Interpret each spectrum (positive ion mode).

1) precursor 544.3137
86.0963; 18 C5H12N+ | 120.0807; 18 C8H10N+
124.1119; 4 | 183.1491; 98 C10H19N2O+
203.1389; 12 C9H19N2O3+ | 211.1440; 47 C11H19N2O2+
215.1393; 3 | 217.1336; 50 C13H17N2O+
243.1342; 3 | 245.1284; 32 C14H17N2O2+
300.1920; 100 C14H26N3O4+ | 342.1810; 6 C19H24N3O3+
358.2118; 2 | 397.2448; 12 C19H33N4O5+
447.2592; 3 | 455.2651; 4
544.3105; 6 precursor
ID: Ion C28H42N5O6+, likely [M+H]+ of C28H41N5O6; structure open. Class: Polypeptides. Confidence 0.92. It comes off at 4.5 min.

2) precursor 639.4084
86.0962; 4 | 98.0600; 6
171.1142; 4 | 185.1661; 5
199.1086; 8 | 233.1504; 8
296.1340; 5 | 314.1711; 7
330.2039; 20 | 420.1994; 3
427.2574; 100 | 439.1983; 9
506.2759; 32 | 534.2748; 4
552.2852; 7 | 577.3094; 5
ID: Unassigned. It comes off at 4.4 min.

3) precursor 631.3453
86.0965; 9 C5H12N+ | 120.0809; 12 C8H10N+
127.0867; 39 C6H11N2O+ | 155.0816; 22 C7H11N2O2+
183.1494; 97 C10H19N2O+ | 211.1444; 47 C11H19N2O2+
215.1393; 3 | 217.1339; 9 C13H17N2O+
233.1501; 7 | 245.1288; 5 C14H17N2O2+
274.1553; 4 C15H20N3O2+ | 284.1400; 14 C16H18N3O2+
302.1506; 10 C16H20N3O3+ | 312.1924; 9 C15H26N3O4+
330.2026; 100 C15H28N3O5+ | 370.2121; 3
371.2079; 6 | 399.2028; 9
477.2701; 6 C24H37N4O6+ | 484.2911; 8
512.2854; 9 C27H38N5O5+ | 631.3433; 6 precursor
ID: Ion C31H47N6O8+, likely [M+H]+ of C31H46N6O8; structure open. Class: Polypeptides. Confidence 0.97. It comes off at 4.5 min.

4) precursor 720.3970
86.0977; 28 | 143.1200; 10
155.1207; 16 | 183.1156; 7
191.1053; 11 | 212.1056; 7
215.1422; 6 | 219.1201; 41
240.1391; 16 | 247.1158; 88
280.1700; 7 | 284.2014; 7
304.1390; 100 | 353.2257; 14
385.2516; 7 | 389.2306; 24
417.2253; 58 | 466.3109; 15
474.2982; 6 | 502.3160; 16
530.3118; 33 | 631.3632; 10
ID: Not annotated. It comes off at 4.4 min.

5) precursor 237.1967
55.9345; 2 | 56.0495; 3
69.0699; 5 C5H9+ | 84.0808; 100 C5H10N+
86.0965; 70 C5H12N+ | 109.1013; 4
112.0758; 6 C6H10NO+ | 152.1074; 4 C9H14NO+ loss of C5H11N
154.1229; 16 C9H16NO+ loss of C5H9N | 194.1417; 5
237.1966; 34 precursor
ID: Best ion formula, uncertain: C14H25N2O+. Confidence 0.79. It comes off at 4.4 min.

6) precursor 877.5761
116.0706; 9 C5H10NO2+ | 183.1493; 28 C10H19N2O+
211.1442; 38 C11H19N2O2+ | 229.1551; 11 C11H21N2O3+
324.2283; 29 C17H30N3O3+ | 326.2075; 9
439.2915; 100
ID: Ion formula C44H77N8O10+; adduct and structure open. Class: Polypeptides. Confidence 0.92. It comes off at 4.5 min.

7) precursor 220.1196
69.0697; 33 C5H9+ | 125.0458; 4 C4H5N4O+ loss of C6H9N
152.0568; 100 C5H6N5O+ loss of C5H8 | 164.0569; 13 C6H6N5O+ loss of C4H8
220.1200; 3 precursor
ID: Ion formula C10H14N5O+; adduct and structure open. Confidence 1.00. It comes off at 4.5 min.

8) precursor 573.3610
86.0965; 100 C5H12N+ | 143.1181; 5 C7H15N2O+
157.0973; 8 C7H13N2O2+ | 187.1444; 8 C9H19N2O2+
191.1029; 14 C7H15N2O4+ | 199.1805; 4 C11H23N2O+
215.1395; 14 C10H19N2O3+ | 225.1601; 20 C12H21N2O2+
242.1870; 3 | 258.1454; 3
270.1817; 39 C13H24N3O3+ | 284.1973; 5 C14H26N3O3+
286.1769; 10 C13H24N3O4+ | 304.1872; 7 C13H26N3O5+
353.2181; 4 | 355.2704; 16 C18H35N4O3+
367.2346; 4 C18H31N4O4+ | 371.2299; 4
383.2658; 13 | 466.3016; 6 C23H40N5O5+
484.3126; 3 | 573.3595; 4 precursor
ID: Ion C26H49N6O8+, likely [M+H]+ of C26H48N6O8; structure open. Confidence 1.00. It comes off at 4.5 min.

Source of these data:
Species: Burkholderia
Instrument: Orbitrap ID-X
Preparation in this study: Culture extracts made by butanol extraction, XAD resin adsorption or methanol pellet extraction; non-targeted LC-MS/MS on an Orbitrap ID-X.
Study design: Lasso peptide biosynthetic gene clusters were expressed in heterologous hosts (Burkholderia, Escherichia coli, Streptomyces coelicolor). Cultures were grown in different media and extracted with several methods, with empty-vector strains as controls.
Sample metadata: method: Orbitrap ID-X LC-MS/MS; medium: M20; extract: butanol
Dataset: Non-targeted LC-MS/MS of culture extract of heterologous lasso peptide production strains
